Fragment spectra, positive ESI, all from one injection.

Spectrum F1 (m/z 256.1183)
70.0655 39% = C4H8N+
72.0811 11% = C4H10N+
84.0445 14% = C4H6NO+
84.0809 60% = C5H10N+
85.0649 12% = C5H9O+
86.0966 20% = C5H12N+
89.0420 27%
96.0808 29% = C6H10N+
98.0602 15% = C5H8NO+
112.0872 15%
116.0709 12% = C5H10NO2+
126.0552 18% = C6H8NO2+
127.0392 15% = C6H7O3+
128.0708 17% = C6H10NO2+
130.0866 15% = C6H12NO2+
138.0554 29% = C7H8NO2+
152.0708 19% = C8H10NO2+
164.0708 13% = C9H10NO2+ (C3H8O3 lost)
184.0610 39% = C8H10NO4+ (C4H8O lost)
185.0926 15%
192.0660 24% = C10H10NO3+ (C2H8O2 lost)
192.1022 11% = C11H14NO2+ (CH2O2 + H2O lost)
194.0819 12% = C10H12NO3+ (C2H6O2 lost)
194.1181 16% = C11H16NO2+ (CH2O3 lost)
195.1134 13%
196.0974 13% = C10H14NO3+ (C2H4O2 lost)
198.1131 18% = C10H16NO3+ (C2H2O2 lost)
209.1650 12%
210.0769 14% = C10H12NO4+ (C2H6O lost)
210.1129 23% = C11H16NO3+ (CH2O2 lost)
238.0709 20%
238.1075 18% = C12H16NO4+ (H2O lost)
238.1189 20%
239.1018 13%
239.1392 17%
256.1179 100% = C12H18NO5+ (precursor)
ID: C12H18NO5+; most likely C12H17NO5 as [M+H]+. No structure assigned. Eluted at 30 s.
Possible structures for C12H17NO5 [M+H]+ (probability): 5% 2-(hexa-2,4-dienoylamino)hexanedioic acid, CC=CC=CC(=O)NC(CCCC(=O)O)C(=O)O | 5% Rubrobramide, CC(C)CC12NC(=O)C3(O)C(=O)CC(C)(OC13)O2 | 90% none of these

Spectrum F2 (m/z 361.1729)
70.0655 23% = C4H8N+
72.0811 7% = C4H10N+
74.0603 8% = C3H8NO+
84.0445 7% = C4H6NO+
84.0810 29% = C5H10N+
86.0966 100% = C5H12N+
87.0554 9% = C3H7N2O+
88.0395 13% = C3H6NO2+
101.0710 6% = C4H9N2O+
102.0551 7% = C4H8NO2+
110.0715 6% = C5H8N3+
116.0708 16% = C5H10NO2+
118.0865 5% = C5H12NO2+
120.0658 18% = C4H10NO3+
120.0809 5% = C8H10N+
128.0708 5% = C6H10NO2+
129.0660 5% = C5H9N2O2+
129.1026 10% = C6H13N2O+
130.0866 11% = C6H12NO2+
134.0451 10% = C4H8NO4+
141.1026 9% = C7H13N2O+
155.1181 21% = C8H15N2O+
166.0865 10% = C9H12NO2+
175.1193 5% = C6H15N4O2+
183.1133 22% = C9H15N2O2+
187.1445 25% = C9H19N2O2+
196.1451 6% = C10H18N3O+
197.1292 11% = C10H17N2O2+
200.1399 93% = C9H18N3O2+
201.1435 8%
215.1392 15% = C10H19N2O3+
228.1345 17% = C10H18N3O3+
247.1288 8% = C10H19N2O5+
248.1398 6% = C13H18N3O2+
257.1125 5%
266.1024 8% = C13H16NO5+ (CH9N3O2 lost)
ID: C14H25N4O7+; most likely C14H24N4O7 as [M+H]+. No structure assigned. Eluted at 30 s.

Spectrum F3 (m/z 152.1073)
110.0351 7%
121.0650 100% = C8H9O+ (CH5N lost)
122.0683 9%
ID: Ion formula C9H14NO+; adduct and structure open. Eluted at 25 s.

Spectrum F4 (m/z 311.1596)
70.0655 44% = C4H8N+
72.0811 14% = C4H10N+
81.0337 8% = C5H5O+
84.0446 8% = C4H6NO+
84.0810 65% = C5H10N+
85.0650 9% = C5H9O+
86.0966 14% = C5H12N+
87.0441 9% = C4H7O2+
95.0493 7% = C6H7O+
110.0714 11%
111.0442 17% = C6H7O2+
116.0708 18% = C5H10NO2+
120.0811 10% = C8H10N+
122.0716 8%
126.0552 11% = C6H8NO2+
127.0391 7% = C6H7O3+
130.0867 29% = C6H12NO2+
130.0978 7%
136.0761 31% = C8H10NO+
140.0713 7% = C7H10NO2+
164.0707 7% = C9H10NO2+
166.0864 11% = C9H12NO2+
181.0976 7% = C9H13N2O2+
182.0816 10% = C9H12NO3+
186.1241 10%
193.0974 10% = C10H13N2O2+
201.1238 8% = C9H17N2O3+
213.1237 14% = C10H17N2O3+ (C5H6O2 lost)
227.1026 7% = C10H15N2O4+ (C5H8O lost)
247.1076 7% = C13H15N2O3+ (C2H8O2 lost)
265.1549 9% = C14H21N2O3+ (CH2O2 lost)
266.1747 7%
293.1125 8%
293.1492 13% = C15H21N2O4+ (H2O lost)
294.1318 15%
311.1598 100% = C15H23N2O5+ (precursor)
ID: Ion formula probably C15H23N2O5+. Eluted at 29 s.
Possible structures for C15H22N2O5 [M+H]+ (probability): 43% NCCCCC(NC(Cc1ccc(O)cc1)C(=O)O)C(=O)O | 14% NC(CCCCNC(Cc1ccc(O)cc1)C(=O)O)C(=O)O | 43% none of these

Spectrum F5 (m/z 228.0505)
68.0499 5% = C4H6N+
70.0655 20%
74.0239 11% = C2H4NO2+
84.0446 31% = C4H6NO+
84.0809 27%
86.0602 5%
86.0966 6%
96.0444 9% = C5H6NO+
98.0602 6% = C5H8NO+
110.0238 6% = C5H4NO2+
110.0602 11% = C6H8NO+
111.0442 10% = C6H7O2+
113.9639 16%
114.0551 9% = C5H8NO2+
116.0708 19%
124.0396 7% = C6H6NO2+
126.0552 5% = C6H8NO2+
127.0392 5% = C6H7O3+
136.0761 11%
138.0554 28% = C7H8NO2+ (C2H2O4 lost)
139.0394 100% = C7H7O3+ (C2H3NO3 lost)
140.0427 9%
141.1026 6%
142.0501 5% = C6H8NO3+ (C3H2O3 lost)
154.0501 45% = C7H8NO3+ (C2H2O3 lost)
156.0658 10% = C7H10NO3+ (C2O3 lost)
166.0865 6%
168.0294 11% = C7H6NO4+ (C2H4O2 lost)
181.0976 7%
181.1088 6%
181.1339 18%
182.0453 31% = C8H8NO4+ (CH2O2 lost)
186.0402 9% = C7H8NO5+ (C2H2O lost)
200.0559 19% = C8H10NO5+ (CO lost)
209.0924 11%
228.0504 74% = C9H10NO6+ (precursor)
ID: C9H10NO6+; most likely C9H9NO6 as [M+H]+. No structure assigned. Eluted at 37 s.

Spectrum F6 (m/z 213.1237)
70.0654 7% = C4H8N+
72.0811 26% = C4H10N+
86.0965 4% = C5H12N+
116.0708 55% = C5H10NO2+ (C5H7NO lost)
121.0762 11% = C7H9N2+ (C3H8O3 lost)
133.0763 12% = C8H9N2+ (C2H8O3 lost)
147.0920 5% = C9H11N2+ (CH6O3 lost)
149.0711 6% = C8H9N2O+ (C2H8O2 lost)
149.1075 5% = C9H13N2+ (CH2O2 + H2O lost)
159.0918 9% = C10H11N2+ (3 H2O lost)
165.1024 7% = C9H13N2O+ (CH4O2 lost)
167.0817 7% = C8H11N2O2+ (C2H6O lost)
177.1025 71% = C10H13N2O+ (2 H2O lost)
178.1059 8%
195.1133 100% = C10H15N2O2+ (H2O lost)
195.1496 12%
196.1167 11%
213.1237 87% = C10H17N2O3+ (precursor)
ID: Ion formula C10H17N2O3+; adduct and structure open. Eluted at 33 s.

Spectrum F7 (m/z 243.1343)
70.0654 30% = C4H8N+
72.0811 8% = C4H10N+
84.0445 8% = C4H6NO+
84.0809 32% = C5H10N+
86.0965 8% = C5H12N+
111.0442 7% = C6H7O2+
115.0868 8% = C5H11N2O+
116.0708 12% = C5H10NO2+
126.0553 6% = C6H8NO2+
128.0708 7% = C6H10NO2+
128.0821 14%
130.0866 7% = C6H12NO2+
136.0397 8%
138.0555 8% = C7H8NO2+
152.0708 27% = C8H10NO2+ (C3H9NO2 lost)
154.0501 13% = C7H8NO3+ (C4H11NO lost)
155.0340 7% = C7H7O4+ (C4H12N2 lost)
167.1181 13% = C9H15N2O+ (C2H4O3 lost)
179.1182 13% = C10H15N2O+ (CH2O2 + H2O lost)
180.0660 14% = C9H10NO3+ (C2H9NO lost)
180.1023 7% = C10H14NO2+ (CH5NO2 lost)
183.0294 9%
186.1128 17% = C9H16NO3+ (C2H3NO lost)
197.1290 33% = C10H17N2O2+ (CH2O2 lost)
198.0766 27% = C9H12NO4+ (C2H7N lost)
198.1130 8% = C10H16NO3+ (CH3NO lost)
198.1241 9%
198.1493 8%
207.1132 15% = C11H15N2O2+ (2 H2O lost)
208.0608 8%
211.1081 12% = C10H15N2O3+ (CH4O lost)
225.0871 7%
225.1234 23% = C11H17N2O3+ (H2O lost)
226.0711 22%
226.1074 11% = C11H16NO4+ (NH3 lost)
243.1340 100% = C11H19N2O4+ (precursor)
ID: Ion formula C11H19N2O4+; adduct and structure open. Class: Carboxylic acids and derivatives. Eluted at 29 s.

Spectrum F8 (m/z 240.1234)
67.0546 3% = C5H7+
70.0655 4% = C4H8N+
84.0809 7% = C5H10N+
85.0649 17% = C5H9O+
101.0598 2% = C5H9O2+
110.0602 37% = C6H8NO+
111.0442 3% = C6H7O2+
111.0636 3%
130.0866 3% = C6H12NO2+
136.0761 10% = C8H10NO+
137.0714 3%
137.0794 2%
140.0346 15% = C6H6NO3+
148.1123 2% = C10H14N+ (C2H4O4 lost)
150.0553 2% = C8H8NO2+ (C4H10O2 lost)
162.0915 5% = C10H12NO+ (C2H6O3 lost)
165.0549 4% = C9H9O3+ (C3H9NO lost)
175.1234 2%
181.0975 3%
182.0816 5% = C9H12NO3+ (C3H6O lost)
193.0978 3%
194.0819 2% = C10H12NO3+ (C2H6O lost)
194.1181 17% = C11H16NO2+ (CH2O2 lost)
195.1131 3%
195.1218 2%
211.1442 2%
221.1287 3%
222.1130 2% = C12H16NO3+ (H2O lost)
223.0709 2%
223.1077 2%
223.1444 4%
224.1029 2%
240.1233 100% = C12H18NO4+ (precursor)
ID: C12H18NO4+; most likely C12H17NO4 as [M+H]+. No structure assigned. Eluted at 27 s.
Possible structures for C12H17NO4 [M+H]+ (probability): 20% CC(CO)NC(Cc1ccc(O)cc1)C(=O)O | 80% none of these

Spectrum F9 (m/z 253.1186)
70.0655 18% = C4H8N+
72.0811 10% = C4H10N+
84.0809 31% = C5H10N+
85.0649 28% = C5H9O+
87.0442 19% = C4H7O2+
110.0602 15% = C6H8NO+
110.0715 12%
111.0442 12% = C6H7O2+
120.0811 49% = C8H10N+
123.0919 35% = C7H11N2+
126.0553 8% = C6H8NO2+
127.0393 18% = C6H7O3+
128.0709 17% = C6H10NO2+
129.0549 8% = C6H9O3+
130.0867 11% = C6H12NO2+
136.0761 31% = C8H10NO+
137.0713 11% = C7H9N2O+
162.0914 10% = C10H12NO+ (C2H5NO3 lost)
164.0707 8% = C9H10NO2+ (C3H7NO2 lost)
165.0549 26% = C9H9O3+ (C3H8N2O lost)
167.0818 17% = C8H11N2O2+ (C4H6O2 lost)
176.0710 29% = C10H10NO2+ (C2H7NO2 lost)
182.0816 42% = C9H12NO3+ (C3H5NO lost)
189.0076 8%
195.1133 10% = C10H15N2O2+ (C2H2O2 lost)
207.1131 10% = C11H15N2O2+ (CH2O2 lost)
207.1496 15%
209.1288 9% = C11H17N2O2+ (CO2 lost)
209.1653 22%
222.0762 20% = C11H12NO4+ (CH5N lost)
235.1077 18% = C12H15N2O3+ (H2O lost)
236.0918 12% = C12H14NO4+ (NH3 lost)
236.1286 20%
237.1234 11%
238.1189 9%
253.1183 100% = C12H17N2O4+ (precursor)
ID: Ion formula C12H17N2O4+; adduct and structure open. Eluted at 28 s.

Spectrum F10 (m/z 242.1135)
70.0655 24% = C4H8N+
74.0603 10% = C3H8NO+
84.0445 5% = C4H6NO+
84.0810 16% = C5H10N+
86.0602 55% = C4H8NO+
86.0966 13% = C5H12N+
112.0872 4% = C5H10N3+
116.0709 7% = C5H10NO2+
121.0651 12% = C8H9O+
126.0554 7% = C6H8NO2+
129.1025 6% = C6H13N2O+
130.0502 6% = C5H8NO3+
138.0554 4% = C7H8NO2+
152.0709 20% = C8H10NO2+ (C2H6N2O2 lost)
152.1185 10% = C8H14N3+ (C2H2O4 lost)
154.0501 17% = C7H8NO3+ (C3H8N2O lost)
161.1075 7%
164.0821 29% = C8H10N3O+ (C2H6O3 lost)
168.0657 4% = C8H10NO3+ (C2H6N2O lost)
178.0503 12% = C9H8NO3+ (CH8N2O lost)
178.0868 4%
180.0659 9% = C9H10NO3+ (CH6N2O lost)
182.0453 19% = C8H8NO4+ (C2H8N2 lost)
196.0611 31% = C9H10NO4+ (CH6N2 lost)
196.1085 7% = C9H14N3O2+ (CH2O2 lost)
197.1290 13%
198.0767 4% = C9H12NO4+ (CH4N2 lost)
206.0452 14%
210.0878 90% = C9H12N3O3+ (CH4O lost)
211.0915 9%
214.1190 29% = C9H16N3O3+ (CO lost)
224.0556 15%
224.0920 6%
224.1282 4%
225.1233 8%
242.1135 100% = C10H16N3O4+ (precursor)
ID: C10H16N3O4+; most likely C10H15N3O4 as [M+H]+. No structure assigned. Eluted at 34 s.

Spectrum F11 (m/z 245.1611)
60.0561 5%
70.0655 24% = C4H8N+
71.0494 4% = C4H7O+ from *C(=O)CCC
72.0811 6% = C4H10N+
84.0809 8%
86.0966 5%
88.0758 4% = C4H10NO+ from *NC(=O)CCC
97.0649 2%
98.0965 2%
112.0871 7% = C5H10N3+
113.0711 6% = C5H9N2O+
114.1028 4% = C5H12N3+
115.0868 14% = C5H11N2O+
116.0708 16% = C5H10NO2+
128.1072 2%
129.1025 2%
130.0867 4%
130.0977 3% = C5H12N3O+
132.0658 2%
142.1229 3% = C8H16NO+
158.0926 28% = C6H12N3O2+ from *C(CCCN=C(N)N)C(=O)O
167.1180 3% = C9H15N2O+ (CH6N2O2 lost)
168.0657 2%
175.1193 21% = C6H15N4O2+ from *NC(CCCN=C(N)N)C(=O)O
175.1444 5%
182.1179 2%
183.1133 2%
185.1289 11% = C9H17N2O2+ (CH4N2O lost)
186.1129 23% = C9H16NO3+ from *CCCC(NC(=O)CCC)C(=O)O
187.1163 3%
194.0453 2%
200.1287 9%
227.1505 3% = C10H19N4O2+ (H2O lost)
228.1232 4%
228.1342 18% = C10H18N3O3+ (NH3 lost)
245.1610 100% = C10H21N4O3+ (precursor)
ID: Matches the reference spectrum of C4:0 N-Acyl Arginine. Formula C10H20N4O3, ion [M+H]+, structure CCCC(=O)NC(CCCN=C(N)N)C(=O)O. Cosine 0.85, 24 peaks. Eluted at 27 s.

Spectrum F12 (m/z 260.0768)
83.0606 12%
84.0446 26% = C4H6NO+
84.0809 18% = C5H10N+
86.0602 81% = C4H8NO+
86.0966 65%
96.0445 20% = C5H6NO+
100.0758 10% = C5H10NO+
102.0551 7% = C4H8NO2+
114.0552 12% = C5H8NO2+
123.0443 9% = C7H7O2+
129.0662 14%
130.0503 8% = C5H8NO3+
132.1023 19%
142.0502 16% = C6H8NO3+
143.1182 27%
147.0766 9%
152.0709 16% = C8H10NO2+
154.0501 15% = C7H8NO3+
168.0657 7% = C8H10NO3+ (C2H4O4 lost)
178.0503 12% = C9H8NO3+ (CH6O4 lost)
180.0659 8% = C9H10NO3+ (CH4O4 lost)
182.0453 29% = C8H8NO4+ (C2H6O3 lost)
196.0610 60% = C9H10NO4+ (CH2O2 + H2O lost)
197.0643 7%
197.1290 45%
198.1130 7%
206.0452 39% = C10H8NO4+ (3 H2O lost)
214.0714 16% = C9H12NO5+ (CH2O2 lost)
214.1443 8%
224.0556 59% = C10H10NO5+ (2 H2O lost)
242.0661 100% = C10H12NO6+ (H2O lost)
242.1500 28%
243.0695 11%
243.1340 21%
244.1182 12%
260.0767 46% = C10H14NO7+ (precursor)
ID: Level 4: C10H13NO7 | [M+H]+. Eluted at 35 s.

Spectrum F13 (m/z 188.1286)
72.0811 5%
74.0239 5% = C2H4NO2+
84.0445 4%
84.0809 15% = C5H10N+
86.0602 14% = C4H8NO+
86.0965 31%
88.0394 15% = C3H6NO2+
100.0758 4% = C5H10NO+ (C4H8O2 lost)
124.0760 4%
130.0866 92% = C6H12NO2+ (C3H6O lost)
131.0899 6%
142.1229 100% = C8H16NO+ (CH2O2 lost)
143.1262 9%
144.1022 8% = C7H14NO2+ (C2H4O lost)
170.0813 8%
188.1285 9% = C9H18NO3+ (precursor)
ID: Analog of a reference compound (CCCCNC(CC(=O)O)C(=O)O); mass difference -1.9793, +CH2 -O. Likely C9H17NO3, observed as [M+H]+. The link is tentative. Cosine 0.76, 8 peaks. Eluted at 26 s.

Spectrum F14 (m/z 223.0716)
70.0655 5% = C4H8N+
72.0811 9%
80.0497 13% = C5H6N+
84.0809 8%
87.0442 12% = C4H7O2+
88.0758 7%
108.0446 100% = C6H6NO+
109.0480 8%
112.0507 5%
134.0604 4% = C8H8NO+ (C2H3NO3 lost)
136.0397 6% = C7H6NO2+ (C3H5NO2 lost)
136.0761 5% = C8H10NO+ (C2HNO3 lost)
137.1077 8%
138.0554 6% = C7H8NO2+ (C3H3NO2 lost)
150.0553 5% = C8H8NO2+ (C2H3NO2 lost)
160.0394 10% = C9H6NO2+ (CH5NO2 lost)
165.1025 5%
178.0502 41% = C9H8NO3+ (CH3NO lost)
179.0536 4%
179.0818 8% = C9H11N2O2+ (CO2 lost)
195.0770 7% = C9H11N2O3+ (CO lost)
205.0977 5%
206.0452 50% = C10H8NO4+ (NH3 lost)
206.0816 5%
206.0927 11%
206.1179 13%
206.1291 4%
207.0488 6%
ID: Ion formula C10H11N2O4+; adduct and structure open. Eluted at 28 s.

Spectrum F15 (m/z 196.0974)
55.0547 3% = C4H7+
70.0655 5% = C4H8N+
73.0287 3% = C3H5O2+
75.0443 4% = C3H7O2+
81.0337 27% = C5H5O+
84.0809 5% = C5H10N+
86.0350 10%
87.0441 62% = C4H7O2+
89.0597 4% = C4H9O2+
94.0651 5% = C6H8N+
96.0444 11% = C5H6NO+
101.0598 6% = C5H9O2+ (C5H5NO lost)
110.0602 61% = C6H8NO+ (C4H6O2 lost)
111.0554 10%
111.0636 5%
121.0650 9% = C8H9O+ (C2H5NO2 lost)
122.0603 5% = C7H8NO+ (C3H6O2 lost)
124.0759 3% = C7H10NO+ (C3H4O2 lost)
128.0457 12%
133.0498 4%
133.0763 3%
136.0761 7% = C8H10NO+ (C2H4O2 lost)
137.0713 7%
137.1077 6%
138.0553 5% = C7H8NO2+ (C3H6O lost)
150.0551 4% = C8H8NO2+ (C2H6O lost)
152.0708 12% = C8H10NO2+ (C2H4O lost)
154.0865 5% = C8H12NO2+ (C2H2O lost)
168.0657 3% = C8H10NO3+ (C2H4 lost)
170.0674 7%
178.0864 6% = C10H12NO2+ (H2O lost)
179.0818 9%
179.1181 15%
180.0657 7% = C9H10NO3+ (CH4 lost)
180.1135 7%
196.0973 100% = C10H14NO3+ (precursor)
ID: Ion formula C10H14NO3+; adduct and structure open. Eluted at 25 s.
Possible structures (probability): 24% 1-(furan-2-ylmethyl)pyrrolidine-2-carboxylic acid, O=C(O)C1CCCN1Cc1ccco1 as [M+H]+ | 7% Difurfuryl ether, c1coc(COCc2ccco2)c1 as [M+NH4]+ | 69% none of these

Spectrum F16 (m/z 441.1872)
70.0654 4% = C4H8N+
84.0810 6% = C5H10N+
98.0602 4% = C5H8NO+
120.0811 45% = C8H10N+
126.0553 13% = C6H8NO2+
138.0554 100% = C7H8NO2+
139.0587 7%
144.0659 18% = C6H10NO3+
166.0865 47% = C9H12NO2+
167.0900 5%
168.0658 35% = C8H10NO3+
186.0766 42% = C8H12NO4+
276.1080 47% = C11H18NO7+
277.1113 6%
ID: C20H29N2O9+; most likely C20H28N2O9 as [M+H]+. No structure assigned. Eluted at 32 s.

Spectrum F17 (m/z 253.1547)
67.0546 6% = C5H7+
70.0654 8% = C4H8N+
72.0811 5% = C4H10N+
84.0810 10% = C5H10N+
85.0650 17% = C5H9O+
87.0442 5% = C4H7O2+
110.0716 4%
113.9639 5%
120.0811 6% = C8H10N+
122.0968 5% = C8H12N+
123.0920 20% = C7H11N2+
126.0553 11% = C6H8NO2+
127.0393 4% = C6H7O3+
128.0709 6% = C6H10NO2+
130.0866 5% = C6H12NO2+
136.0762 4% = C8H10NO+
152.1073 7% = C9H14NO+
164.0708 3% = C9H10NO2+ (C4H11NO lost)
178.0866 4% = C10H12NO2+ (C3H9NO lost)
179.1183 7% = C10H15N2O+ (C3H6O2 lost)
190.1231 5% = C12H16NO+ (CH5NO2 lost)
191.1185 5% = C11H15N2O+ (C2H6O2 lost)
192.1023 7% = C11H14NO2+ (C2H7NO lost)
195.1134 3% = C10H15N2O2+ (C3H6O lost)
195.1498 4% = C11H19N2O+ (C2H2O2 lost)
206.1181 7% = C12H16NO2+ (CH5NO lost)
207.1496 27% = C12H19N2O+ (CH2O2 lost)
208.0973 4% = C11H14NO3+ (C2H7N lost)
208.1533 4%
234.1132 5%
235.1080 6%
236.0671 4%
236.0918 11%
236.1283 5% = C13H18NO3+ (NH3 lost)
237.1234 7% = C12H17N2O3+ (CH4 lost)
253.1549 100% = C13H21N2O3+ (precursor)
ID: Ion formula probably C13H21N2O3+. Eluted at 31 s.

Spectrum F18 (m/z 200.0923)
86.0965 6% = C5H12N+
99.0442 6% = C5H7O2+
126.0917 15% = C7H12NO+ (C2H2O3 lost)
154.0865 100% = C8H12NO2+ (CH2O2 lost)
155.0898 9%
182.0816 30% = C9H12NO3+ (H2O lost)
200.0923 22% = C9H14NO4+ (precursor)
ID: Ion formula probably C9H14NO4+. Eluted at 37 s.

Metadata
Species: Homo sapiens
Instrument: Q Exactive
Study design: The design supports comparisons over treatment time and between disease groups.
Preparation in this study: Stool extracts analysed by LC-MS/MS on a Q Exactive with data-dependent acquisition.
Clinical group: ulcerative colitis
Material: feces
Time: week 2
Title: Untargeted Metabolomics Samples UCSD
Tags: untargeted metabolomics, LCMS
